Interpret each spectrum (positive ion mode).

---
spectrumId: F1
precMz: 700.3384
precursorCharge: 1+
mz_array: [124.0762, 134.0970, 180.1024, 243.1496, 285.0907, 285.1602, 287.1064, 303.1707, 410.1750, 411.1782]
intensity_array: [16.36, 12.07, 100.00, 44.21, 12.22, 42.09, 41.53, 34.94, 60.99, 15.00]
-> Likely formula C35H49N5O8S ([M+H]+, ion C35H50N5O8S+). Eluted at 3.5 min.
Chance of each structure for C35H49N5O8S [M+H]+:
  CCC1=C(C)C(Cc2[nH]c(Cc3[nH]c(CC4NC(=O)C(C)=C4CC)c(C)c3CCC(=O)O)c(CCC(=O)NCCS(=O)(=O)O)c2C)NC1=O (in silico), p=0.06
  CCC1=C(C)C(Cc2[nH]c(Cc3[nH]c(CC4NC(=O)C(C)=C4CC)c(C)c3CCC(=O)NCCS(=O)(=O)O)c(CCC(=O)O)c2C)NC1=O (in silico), p=0.05
  none of these, p=0.89
Peak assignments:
  m/z 410.1750 C19H28N3O5S+
  m/z 303.1707 C17H23N2O3+
  m/z 243.1496 C15H19N2O+
  m/z 180.1024 C10H14NO2+
  m/z 134.0970 C9H12N+
  m/z 124.0762 C7H10NO+

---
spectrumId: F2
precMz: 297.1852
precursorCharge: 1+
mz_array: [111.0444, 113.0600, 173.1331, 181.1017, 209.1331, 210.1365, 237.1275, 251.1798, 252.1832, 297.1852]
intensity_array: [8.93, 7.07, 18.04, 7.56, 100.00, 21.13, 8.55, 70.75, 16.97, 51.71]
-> Composition C20H25O2+; not identified further. Eluted at 3.5 min.
Peak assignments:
  m/z 297.1852 precursor
  m/z 251.1798 C19H23+
  m/z 237.1275 C17H17O+
  m/z 209.1331 C16H17+
  m/z 181.1017 C14H13+
  m/z 173.1331 C13H17+
  m/z 113.0600 C6H9O2+
  m/z 111.0444 C6H7O2+

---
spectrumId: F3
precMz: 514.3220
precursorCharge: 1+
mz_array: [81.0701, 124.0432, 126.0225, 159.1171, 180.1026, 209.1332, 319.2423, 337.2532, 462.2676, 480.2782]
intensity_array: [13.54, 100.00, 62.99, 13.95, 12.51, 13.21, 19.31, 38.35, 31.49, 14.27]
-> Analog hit: taurohyocholic acid | CC(CCC(=O)NCCS(=O)(=O)O)C1CCC2C3C(O)C(O)C4CC(O)CCC4(C)C3CCC12C | [M+H-H2O]+ | delta +16.0313 | +CH4. Ion formula C27H48NO6S+. Treat the relationship as a lead only. Eluted at 3.5 min.
Peak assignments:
  m/z 480.2782 C26H42NO5S+
  m/z 462.2676 C26H40NO4S+
  m/z 337.2532 C24H33O+
  m/z 319.2423 C24H31+
  m/z 159.1171 C12H15+
  m/z 126.0225 C2H8NO3S+
  m/z 124.0432 C3H10NO2S+
  m/z 81.0701 C6H9+

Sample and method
Species: Mus musculus
Instrument: Q Exactive
Preparation in this study: Fecal extracts analysed by untargeted LC-MS/MS on a Q Exactive; raw data converted to mzXML and processed with GNPS and MZmine feature detection.
Sample metadata: material: feces
Project: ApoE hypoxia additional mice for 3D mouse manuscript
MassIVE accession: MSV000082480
